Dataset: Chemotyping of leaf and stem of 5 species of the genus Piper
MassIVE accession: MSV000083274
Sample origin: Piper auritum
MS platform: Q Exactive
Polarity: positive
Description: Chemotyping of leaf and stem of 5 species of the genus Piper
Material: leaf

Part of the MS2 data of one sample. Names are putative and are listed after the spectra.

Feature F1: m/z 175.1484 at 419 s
69.071 [108] <C5H9+>, 71.050 [80], 81.071 [27] <C6H9+ (C7H10 lost)>,
83.086 [39] <C6H11+ (C7H8 lost)>, 84.960 [39], 87.045 [20],
88.022 [29], 91.055 [63] <C7H7+ (C6H12 lost)>, 92.950 [18],
95.086 [22] <C7H11+ (C6H8 lost)>, 105.070 [69] <C8H9+ (C5H10 lost)>, 117.070 [22] <C9H9+ (C4H10 lost)>,
119.086 [420] <C9H11+ (C4H8 lost)>, 121.102 [19] <C9H13+ (C4H6 lost)>, 126.956 [27],
130.032 [29], 133.101 [347] <C10H13+ (C3H6 lost)>, 133.928 [20],
147.117 [55] <C11H15+ (C2H4 lost)>, 151.938 [33], 160.124 [18],
175.148 [999] <C13H19+ (precursor)>
Feature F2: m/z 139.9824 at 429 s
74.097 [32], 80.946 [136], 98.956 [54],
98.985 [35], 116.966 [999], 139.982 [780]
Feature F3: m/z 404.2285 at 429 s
85.065 [45] <C5H9O+>, 95.086 [147] <C7H11+>, 113.060 [85] <C6H9O2+>,
119.086 [42] <C9H11+>, 123.081 [141] <C8H11O+>, 135.117 [95] <C10H15+>,
147.117 [32], 149.096 [142] <C10H13O+>, 151.148 [41] <C11H19+>,
161.133 [94] <C12H17+>, 163.112 [81] <C11H15O+>, 165.128 [45] <C11H17O+>,
177.055 [37], 179.143 [39], 189.128 [135] <C13H17O+>,
207.138 [999] <C13H19O2+>, 225.149 [150] <C13H21O3+>
Feature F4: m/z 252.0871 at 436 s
56.966 [79], 80.949 [42], 84.960 [40],
97.992 [230], 104.035 [999] <C3H6NO3+>, 106.066 [102] <C7H8N+>,
107.050 [872] <C7H7O+>, 116.002 [75], 131.049 [338] <C9H7O+>,
149.060 [188] <C9H9O2+>, 187.987 [110], 192.065 [523] <C10H10NO3+ (C2H4O2 lost)>,
217.107 [48], 234.077 [57] <C12H12NO4+ (H2O lost)>, 235.123 [105]
Feature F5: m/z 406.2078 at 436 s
85.029 [34] <C4H5O2+>, 85.065 [275] <C5H9O+>, 131.086 [78] <C10H11+>,
145.101 [40] <C11H13+>, 149.096 [76] <C10H13O+>, 163.112 [44] <C11H15O+>,
167.107 [94] <C10H15O2+>, 191.107 [278] <C12H15O2+>, 209.117 [367] <C12H17O3+>,
227.128 [999] <C12H19O4+>
Feature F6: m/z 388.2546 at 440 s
87.045 [34], 89.060 [999] <C4H9O2+ (*CCOCCO)>, 133.086 [723] <C6H13O3+ (*CCOCCOCCO)>,
147.044 [59] <C9H7O2+>, 177.112 [248] <C8H17O4+ (*CCOCCOCCOCCO)>, 221.138 [31],
283.176 [43] <C12H27O7+ (*OCCOCCOCCOCCOCCOCCO)>, 371.228 [796] <C16H35O9+ (NH3 lost)>, 388.254 [97] <C16H38NO9+ (precursor)>
Feature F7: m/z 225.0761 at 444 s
101.951 [31], 113.964 [34], 119.049 [90] <C8H7O+>,
141.959 [54], 142.961 [39], 147.044 [135] <C9H7O2+ coumaroyl acylium>,
159.969 [60], 160.972 [54], 160.987 [61],
175.039 [583] <C10H7O3+ (CH6O2 lost)>, 192.042 [72], 201.973 [66],
207.065 [999] <C11H11O4+ (H2O lost)>
Feature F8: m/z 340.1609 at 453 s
69.034 [80] <C4H5O+>, 81.034 [46] <C5H5O+>, 85.029 [575] <C4H5O2+>,
87.008 [136] <C3H3O3+>, 97.029 [197] <C5H5O2+>, 99.045 [68] <C5H7O2+>,
105.019 [999] <C3H5O4+>, 109.029 [175] <C6H5O2+>, 127.039 [724] <C6H7O3+>,
145.050 [358] <C6H9O4+>, 159.029 [103] <C6H7O5+>, 189.040 [42],
213.039 [37], 231.050 [353], 249.060 [179],
305.123 [63] <C13H21O8+ (H2O + NH3 lost)>, 340.161 [50] <C13H26NO9+ (precursor)>
Feature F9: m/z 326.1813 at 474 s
61.029 [48] <C2H5O2+>, 69.034 [61] <C4H5O+>, 83.086 [324] <C6H11+>,
85.029 [999] <C4H5O2+>, 91.039 [106] <C3H7O3+>, 97.029 [248] <C5H5O2+>,
99.045 [46] <C5H7O2+>, 101.097 [394] <C6H13O+>, 109.029 [83] <C6H5O2+>,
119.107 [65] <C6H15O2+>, 127.039 [438] <C6H7O3+>, 145.050 [976] <C6H9O4+>,
147.102 [170] <C7H15O3+>, 163.060 [222] <C6H11O5+>, 309.154 [93] <C13H25O8+ (NH3 lost)>
Feature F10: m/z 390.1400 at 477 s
105.034 [790] <C7H5O+>, 141.018 [97] <C6H5O4+>, 179.070 [741] <C10H11O3+>,
197.081 [999] <C10H13O4+>, 355.105 [34]
Feature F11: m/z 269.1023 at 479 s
57.034 [188] <C3H5O+>, 75.045 [198] <C3H7O2+>, 145.028 [122] <C9H5O2+>,
153.055 [43] <C8H9O3+>, 163.039 [80] <C9H7O3+>, 177.055 [999] <C10H9O3+ (C3H8O3 lost)>,
180.042 [163] <C9H8O4+•>, 193.049 [60] <C10H9O4+ (C3H8O2 lost)>, 195.065 [486] <C10H11O4+ (C3H6O2 lost)>,
233.081 [50] <C13H13O4+ (2 H2O lost)>
Feature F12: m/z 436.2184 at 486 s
69.034 [37], 71.050 [31], 81.070 [80] <C6H9+>,
85.029 [207] <C4H5O2+>, 87.008 [58] <C3H3O3+>, 93.070 [178] <C7H9+>,
95.086 [443] <C7H11+>, 97.029 [115] <C5H5O2+>, 105.019 [441] <C3H5O4+>,
107.086 [72] <C8H11+>, 109.029 [58] <C6H5O2+>, 109.101 [47] <C8H13+>,
127.039 [305] <C6H7O3+>, 135.117 [999] <C10H15+>, 137.133 [48] <C10H17+>,
145.050 [179] <C6H9O4+>, 153.128 [531] <C10H17O+>, 159.029 [32],
231.050 [164] <C9H11O7+>, 249.061 [158] <C9H13O8+>, 284.098 [50] <C9H18NO9+>
Feature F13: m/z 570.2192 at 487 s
137.060 [999] <C8H9O2+>, 147.044 [144] <C9H7O2+>, 149.060 [72] <C9H9O2+>,
161.060 [516] <C10H9O2+>, 162.068 [516] <C10H10O2+•>, 163.075 [101] <C10H11O2+>,
177.055 [71] <C10H9O3+>, 179.070 [200] <C10H11O3+>, 193.050 [93] <C10H9O4+>,
201.055 [728] <C12H9O3+>, 207.065 [71] <C11H11O4+>, 219.065 [537] <C12H11O4+>,
231.065 [93] <C13H11O4+>, 249.075 [119], 293.080 [96] <C18H13O4+>,
307.097 [133], 323.091 [302], 325.107 [557],
337.107 [193], 343.118 [430] <C19H19O6+>, 355.118 [589],
373.128 [182] <C20H21O7+>
Feature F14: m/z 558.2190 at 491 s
139.075 [30], 149.060 [93] <C9H9O2+>, 151.039 [187] <C8H7O3+>,
151.076 [724] <C9H11O2+>, 161.060 [31], 162.068 [37],
164.083 [101] <C10H12O2+•>, 176.083 [999] <C11H12O2+•>, 177.091 [64] <C11H13O2+>,
193.050 [396] <C10H9O4+>, 193.086 [141] <C11H13O3+>, 205.049 [62] <C11H9O4+>,
223.060 [122] <C11H11O5+>, 313.107 [341], 316.094 [39],
325.107 [78], 331.118 [426] <C18H19O6+>, 343.118 [619],
361.128 [425] <C19H21O7+>
Feature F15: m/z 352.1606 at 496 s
69.034 [88] <C4H5O+>, 69.071 [436] <C5H9+>, 81.034 [59] <C5H5O+>,
85.029 [520] <C4H5O2+>, 87.008 [150] <C3H3O3+>, 97.029 [361] <C5H5O2+>,
99.045 [74] <C5H7O2+>, 105.019 [999] <C3H5O4+>, 109.029 [169] <C6H5O2+>,
111.081 [111] <C7H11O+>, 127.039 [943] <C6H7O3+>, 145.050 [606] <C6H9O4+>,
153.091 [124] <C9H13O2+>, 159.029 [117] <C6H7O5+>, 177.091 [113] <C11H13O2+>,
189.039 [78] <C7H9O6+>, 195.102 [260] <C11H15O3+>, 231.050 [470],
249.061 [353] <C9H13O8+>, 281.102 [65] <C14H17O6+ (H9NO3 lost)>, 299.112 [85] <C14H19O7+ (2 H2O + NH3 lost)>,
352.160 [112] <C14H26NO9+ (precursor)>
Feature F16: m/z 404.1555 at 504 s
91.055 [434] <C7H7+>, 137.060 [113] <C8H9O2+>, 141.018 [60] <C6H5O4+>,
193.086 [999] <C11H13O3+>, 211.097 [527] <C11H15O4+>, 369.118 [86] <C17H21O9+ (H2O + NH3 lost)>
Feature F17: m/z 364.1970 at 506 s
57.034 [43] <C3H5O+>, 75.045 [141] <C3H7O2+>, 81.070 [31] <C6H9+>,
85.029 [59] <C4H5O2+>, 93.070 [444] <C7H9+>, 111.081 [74] <C7H11O+>,
121.101 [999] <C9H13+>, 123.117 [39] <C9H15+>, 139.112 [284] <C9H15O+>,
145.050 [40] <C6H9O4+>, 149.096 [186] <C10H13O+>, 167.107 [837] <C10H15O2+>
Feature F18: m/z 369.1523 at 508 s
91.055 [44] <C7H7+>, 185.042 [283] <C6H10NaO5+>, 189.089 [28] <C10H14NaO2+>,
193.086 [29] <C11H13O3+>, 207.099 [648] <C10H16NaO3+>, 369.152 [999] <C16H26NaO8+ (precursor)>
Feature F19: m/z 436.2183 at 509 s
59.050 [70] <C3H7O+>, 85.029 [228] <C4H5O2+>, 87.008 [64] <C3H3O3+>,
93.070 [66] <C7H9+>, 95.086 [999] <C7H11+>, 97.029 [105] <C5H5O2+>,
105.019 [607] <C3H5O4+>, 107.086 [62] <C8H11+>, 109.029 [53] <C6H5O2+>,
109.102 [57] <C8H13+>, 127.039 [285] <C6H7O3+>, 135.117 [916] <C10H15+>,
145.050 [255] <C6H9O4+>, 153.127 [877] <C10H17O+>, 231.050 [269] <C9H11O7+>,
249.061 [320] <C9H13O8+>, 284.098 [76] <C9H18NO9+>
Feature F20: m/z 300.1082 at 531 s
89.060 [37], 175.039 [109] <C10H7O3+>, 195.066 [47] <C10H11O4+>,
201.055 [769] <C12H9O3+ (CH9NO4 lost)>, 219.065 [999] <C12H11O4+ (CH7NO3 lost)>, 237.076 [175] <C12H13O5+ (CH5NO2 lost)>,
265.071 [399] <C13H13O6+ (H2O + NH3 lost)>, 283.081 [169] <C13H15O7+ (NH3 lost)>, 283.176 [39]

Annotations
F1 (175.1484): Composition C13H19+; not identified further.
Chance of each structure for C13H20O [M+H-H2O]+: 2,5,5-trimethyl-1,3,6,7-tetrahydronaphthalen-2-ol, CC1(O)CC=C2C(=CCCC2(C)C)C1: 12% | CC1=CC2=CC(O)CC(C)(C)C2CC1 (in silico): 3% | not listed: 85%
F2 (139.9824): Not annotated.
F3 (404.2285): Likely formula C19H30O8 ([M+NH4]+, ion C19H34NO8+).
F4 (252.0871): Likely formula C12H13NO5 ([M+H]+, ion C12H14NO5+).
Chance of each structure for C12H13NO5 [M+H]+: O=C(O)CC(=O)NC(CC(=O)O)c1ccccc1 (in silico): 21% | not listed: 79%
F5 (406.2078): [M+NH4]+, C18H28O9, O=C(O)CC1CCC(=O)C1CC=CCCOC1OC(CO)C(O)C(O)C1O, 12:4+3O fatty acyl hexoside [level 2] Stereochemistry is not determined. (Lipids and lipid-like molecules > Fatty Acyls)
F6 (388.2546): C16H34O9, seen as [M+NH4]+; assigned to Octaethylene glycol, OCCOCCOCCOCCOCCOCCOCCOCCO. Likely class: Organooxygen compounds.
Chance of each structure for C16H34O9 [M+NH4]+: Octaethylene glycol, OCCOCCOCCOCCOCCOCCOCCOCCO: 92% | not listed: 8%
F7 (225.0761): C11H12O5, seen as [M+H]+. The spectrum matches Sinapic acid, COc1cc(C=CC(=O)O)cc(OC)c1O (MSI level 2). Class: Cinnamic acids and derivatives.
F8 (340.1609): Likely formula C13H22O9 ([M+NH4]+, ion C13H26NO9+).
Chance of each structure for C13H22O9 [M+NH4]+: CCCCOC1OC(COC(=O)CC(=O)O)C(O)C(O)C1O (in silico): 11% | CC(C)COC1OC(COC(=O)CC(=O)O)C(O)C(O)C1O (in silico): 3% | not listed: 86%
F9 (326.1813): Likely formula C13H24O8 ([M+NH4]+, ion C13H28NO8+). Likely class: Fatty Acyls.
F10 (390.1400): Likely formula C16H20O10 ([M+NH4]+, ion C16H24NO10+). Likely class: Organooxygen compounds.
Chance of each structure for C16H20O10 [M+NH4]+: O=C(OCC(O)COC1OC(C(=O)O)C(O)C(O)C1O)c1ccccc1: 30% | O=C(OCC(CO)OC1OC(C(=O)O)C(O)C(O)C1O)c1ccccc1 (in silico): 9% | not listed: 61%
F11 (269.1023): Likely formula C13H16O6 ([M+H]+, ion C13H17O6+). Likely class: Cinnamic acids and derivatives.
F12 (436.2184): Likely formula C19H30O10 ([M+NH4]+, ion C19H34NO10+). Likely class: Prenol lipids.
Chance of each structure for C19H30O10 [M+NH4]+: CC(C)C1=CC(OC2OC(COC(=O)CC(=O)O)C(O)C(O)C2O)C(C)(O)CC1: 9% | CC(C)C1=C(OC2OC(COC(=O)CC(=O)O)C(O)C(O)C2O)CC(C)(O)CC1: 6% | not listed: 85%
F13 (570.2192): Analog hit: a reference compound | COc1ccc(C(OC2OC(CO)C(O)C(O)C2O)C(CO)Oc2ccc(C=CCO)cc2OC)cc1O | [M+NH4]+ | delta +13.9793 | +O -H2. So [M+NH4]+ of C26H32O13. The formula is firmer than the structure.
F14 (558.2190): Likely formula C25H32O13 ([M+NH4]+, ion C25H36NO13+). Likely class: Lignan glycosides.
Chance of each structure for C25H32O13 [M+NH4]+: COc1ccc(C(O)C(CO)Oc2ccc(C(=O)OC3OC(CO)C(O)C(O)C3O)cc2OC)cc1OC (in silico): 12% | not listed: 88%
F15 (352.1606): Likely formula C14H22O9 ([M+NH4]+, ion C14H26NO9+).
Chance of each structure for C14H22O9 [M+NH4]+: CC(C)=CCOC1OC(COC(=O)CC(=O)O)C(O)C(O)C1O (in silico): 10% | C=CC(C)(C)OC1OC(COC(=O)CC(=O)O)C(O)C(O)C1O (in silico): 4% | not listed: 86%
F16 (404.1555): Composition C17H26NO10+; not identified further. Likely class: Organooxygen compounds.
F17 (364.1970): Neutral formula C16H26O8 ([M+NH4]+); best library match [(2S,3R,4S,5S,6R)-3,4,5-trihydroxy-6-(hydroxymethyl)oxan-2-yl] (2E,6E)-8-hydroxy-2,6-dimethylocta-2,6-dienoate, SMILES CC(=CCO)CCC=C(C)C(=O)OC1OC(CO)C(O)C(O)C1O. Stereochemistry is not determined. Class: Lipids and lipid-like molecules / Prenol lipids.
F18 (369.1523): Likely formula C16H26O8 ([M+Na]+, ion C16H26NaO8+).
F19 (436.2183): Likely formula C19H30O10 ([M+NH4]+, ion C19H34NO10+). Likely class: Prenol lipids.
Chance of each structure for C19H30O10 [M+NH4]+: CC(C)C1=CC(OC2OC(COC(=O)CC(=O)O)C(O)C(O)C2O)C(C)(O)CC1: 9% | CC(C)C1=C(OC2OC(COC(=O)CC(=O)O)C(O)C(O)C2O)CC(C)(O)CC1: 6% | not listed: 85%
F20 (300.1082): Likely formula C13H14O7 ([M+NH4]+, ion C13H18NO7+).
